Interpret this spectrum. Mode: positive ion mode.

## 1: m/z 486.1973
95.049 44 C6H7O+
109.065 43 C7H9O+
201.091 46 C13H13O2+
227.108 50
243.102 49 C15H15O3+
257.117 47 C16H17O3+
285.113 54
299.128 49
303.124 46 C17H19O5+
313.107 57
313.144 50 C19H21O4+
327.123 59 C19H19O5+
327.160 45 C20H23O4+
331.118 68
341.139 45 C20H21O5+
345.133 68 C19H21O6+
355.154 64 C21H23O5+
359.112 53 C19H19O7+
359.150 56 C20H23O6+
363.145 49 C19H23O7+
373.128 100 C20H21O7+
373.166 68
387.141 51
387.187 46
391.137 79
401.114 55
401.168 58 C18H27NO9+•
405.152 72
419.128 85
423.164 49 C21H27O9+ (loss of CH5NO2)
433.147 68
433.198 74
437.141 58
451.150 86
451.203 55
469.167 46
ID: Ion formula C22H32NO11+; adduct and structure open. RT 5.8 min.

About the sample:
Source given for the study: environmental samples
Acquired on: Q Exactive
Preparation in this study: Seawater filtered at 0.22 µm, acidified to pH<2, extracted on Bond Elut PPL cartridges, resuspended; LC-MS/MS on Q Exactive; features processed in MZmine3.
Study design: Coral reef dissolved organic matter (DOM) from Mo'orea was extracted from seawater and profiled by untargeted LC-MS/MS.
Method: Q Exactive LC-MS/MS, PPL extract
Setting: coral reef, Mo'orea
Material: seawater DOM (PPL extract)
Data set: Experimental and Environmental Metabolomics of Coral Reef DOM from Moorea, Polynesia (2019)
